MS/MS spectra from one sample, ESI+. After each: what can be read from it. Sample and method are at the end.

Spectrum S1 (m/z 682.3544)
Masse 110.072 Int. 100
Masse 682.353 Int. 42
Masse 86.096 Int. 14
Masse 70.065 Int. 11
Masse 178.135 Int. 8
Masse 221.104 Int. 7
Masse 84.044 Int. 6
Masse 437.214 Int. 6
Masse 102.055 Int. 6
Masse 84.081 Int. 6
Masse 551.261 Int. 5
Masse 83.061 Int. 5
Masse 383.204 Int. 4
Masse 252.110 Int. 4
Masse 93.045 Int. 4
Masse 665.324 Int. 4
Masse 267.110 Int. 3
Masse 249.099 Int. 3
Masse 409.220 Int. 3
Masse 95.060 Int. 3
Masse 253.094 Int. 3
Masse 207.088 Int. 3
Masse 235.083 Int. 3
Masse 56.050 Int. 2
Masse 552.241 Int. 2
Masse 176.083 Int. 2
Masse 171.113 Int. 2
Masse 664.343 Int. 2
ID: Assigned ions: 110.072 C5H8N3+, 86.096 C5H12N+. C29H48N9O10+; most likely C29H47N9O10 as [M+H]+. No structure assigned. Class: Polypeptides. (p = 0.91). Eluted at 3.2 min.

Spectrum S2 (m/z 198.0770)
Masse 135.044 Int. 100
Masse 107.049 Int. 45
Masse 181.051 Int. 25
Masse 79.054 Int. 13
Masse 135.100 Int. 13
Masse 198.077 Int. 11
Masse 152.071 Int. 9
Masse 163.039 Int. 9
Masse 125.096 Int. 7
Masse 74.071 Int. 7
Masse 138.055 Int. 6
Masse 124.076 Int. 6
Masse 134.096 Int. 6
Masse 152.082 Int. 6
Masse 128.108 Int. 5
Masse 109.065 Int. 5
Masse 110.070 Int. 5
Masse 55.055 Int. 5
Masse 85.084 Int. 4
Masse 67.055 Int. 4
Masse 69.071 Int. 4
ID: Main product ions: 181.051 C9H9O4+, 135.044 C8H7O2+, 107.049 C7H7O+. Ion formula C9H12NO4+; adduct and structure open. (p = 1.00). Eluted at 3.3 min.

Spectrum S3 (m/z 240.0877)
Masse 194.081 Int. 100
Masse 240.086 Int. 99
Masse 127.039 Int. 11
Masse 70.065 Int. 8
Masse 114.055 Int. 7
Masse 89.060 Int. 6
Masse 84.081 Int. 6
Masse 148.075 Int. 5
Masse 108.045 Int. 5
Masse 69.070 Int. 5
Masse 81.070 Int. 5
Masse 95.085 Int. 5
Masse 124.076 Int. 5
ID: Assigned ions: 194.081 C10H12NO3+, 127.039 C6H7O3+, 114.055 C5H8NO2+, 70.065 C4H8N+. C11H14NO5+; most likely C11H13NO5 as [M+H]+. No structure assigned. Class: Carboxylic acids and derivatives. (p = 0.96). Eluted at 3.5 min.
Chance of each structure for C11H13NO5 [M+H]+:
  O=C(O)C1CCCN1Cc1cc(=O)c(O)co1: 45%
  O=C1CCOC(=O)C1=CN1CCCC1C(=O)O (in silico): 4%
  none of these: 51%

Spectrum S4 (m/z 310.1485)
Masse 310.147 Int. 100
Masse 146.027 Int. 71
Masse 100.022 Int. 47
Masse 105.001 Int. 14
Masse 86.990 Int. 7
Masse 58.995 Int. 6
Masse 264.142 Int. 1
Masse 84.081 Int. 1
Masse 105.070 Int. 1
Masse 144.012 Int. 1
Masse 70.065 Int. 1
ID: Ion C16H24NO3S+; neutral C16H23NO3S, RDBE 6; structure open. Eluted at 3.5 min.

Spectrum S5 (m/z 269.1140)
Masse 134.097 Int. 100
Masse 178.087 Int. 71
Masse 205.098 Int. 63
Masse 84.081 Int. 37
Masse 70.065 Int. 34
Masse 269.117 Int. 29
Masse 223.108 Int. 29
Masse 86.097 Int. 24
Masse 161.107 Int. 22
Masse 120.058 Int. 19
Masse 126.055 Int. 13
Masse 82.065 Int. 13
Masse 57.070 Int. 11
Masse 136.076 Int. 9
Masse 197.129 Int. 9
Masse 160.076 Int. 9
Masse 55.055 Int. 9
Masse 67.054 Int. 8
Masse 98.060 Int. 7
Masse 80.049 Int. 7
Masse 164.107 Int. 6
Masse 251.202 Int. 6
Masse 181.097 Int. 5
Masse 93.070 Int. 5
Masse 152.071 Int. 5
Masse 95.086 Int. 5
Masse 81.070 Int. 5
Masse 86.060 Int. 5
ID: Tentative composition C12H17N2O5+. (p = 0.77). Eluted at 3.3 min.

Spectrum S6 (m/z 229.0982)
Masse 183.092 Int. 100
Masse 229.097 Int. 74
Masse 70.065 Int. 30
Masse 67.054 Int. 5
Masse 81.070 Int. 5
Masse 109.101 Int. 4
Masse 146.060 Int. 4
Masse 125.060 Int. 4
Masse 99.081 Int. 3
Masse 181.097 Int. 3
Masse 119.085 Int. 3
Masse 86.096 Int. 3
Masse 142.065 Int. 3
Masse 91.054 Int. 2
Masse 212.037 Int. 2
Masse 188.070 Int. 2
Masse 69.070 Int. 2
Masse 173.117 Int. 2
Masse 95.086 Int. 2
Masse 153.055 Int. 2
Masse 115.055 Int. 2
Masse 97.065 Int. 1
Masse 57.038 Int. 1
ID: Main product ions: 183.092 C12H11N2+, 146.060 C9H8NO+, 81.070 C6H9+, 70.065 C4H8N+, 67.054 C5H7+. Tentative composition C13H13N2O2+. (p = 0.76). Eluted at 3.6 min.
Chance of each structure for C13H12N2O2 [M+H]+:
  CC1=NC(C(=O)O)Cc2c1[nH]c1ccccc21: 32%
  none of these: 68%

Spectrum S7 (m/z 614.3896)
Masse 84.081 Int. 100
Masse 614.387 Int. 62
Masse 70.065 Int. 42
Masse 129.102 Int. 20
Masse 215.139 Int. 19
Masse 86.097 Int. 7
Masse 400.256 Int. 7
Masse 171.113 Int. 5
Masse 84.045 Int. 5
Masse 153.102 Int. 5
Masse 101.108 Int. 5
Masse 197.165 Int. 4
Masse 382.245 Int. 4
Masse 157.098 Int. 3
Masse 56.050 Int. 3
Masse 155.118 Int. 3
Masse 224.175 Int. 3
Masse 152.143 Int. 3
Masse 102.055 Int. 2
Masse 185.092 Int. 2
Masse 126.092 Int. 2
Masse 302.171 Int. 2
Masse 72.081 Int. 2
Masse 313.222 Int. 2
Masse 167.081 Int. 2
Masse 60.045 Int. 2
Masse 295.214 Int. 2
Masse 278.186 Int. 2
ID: Main product ions: 400.256 C18H34N5O5+, 215.139 C10H19N2O3+, 129.102 C6H13N2O+, 86.097 C5H12N+, 84.081 C5H10N+, 70.065 C4H8N+. C28H52N7O8+; most likely C28H51N7O8 as [M+H]+. No structure assigned. Class: Polypeptides. (p = 0.98). Eluted at 3.4 min.

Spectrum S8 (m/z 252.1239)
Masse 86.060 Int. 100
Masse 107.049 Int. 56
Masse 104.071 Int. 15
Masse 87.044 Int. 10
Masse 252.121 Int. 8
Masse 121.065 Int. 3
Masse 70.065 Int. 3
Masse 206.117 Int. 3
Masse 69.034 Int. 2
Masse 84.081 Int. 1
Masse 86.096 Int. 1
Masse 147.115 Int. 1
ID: C13H18NO4+; most likely C13H17NO4 as [M+H]+. No structure assigned. Class: Carboxylic acids and derivatives. (p = 0.98). Eluted at 3.5 min.
Chance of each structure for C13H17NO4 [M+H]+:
  O=C(O)CCCNC(=O)CCc1ccc(O)cc1 (in silico): 21%
  none of these: 79%

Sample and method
Organism or sample type: Mus musculus
Mass spectrometer: Q Exactive
Strain: C57BL/6J
Material: feces
Method: Q Exactive
Dataset: Hyperglycemic Gut Antibiotic Resilience
MassIVE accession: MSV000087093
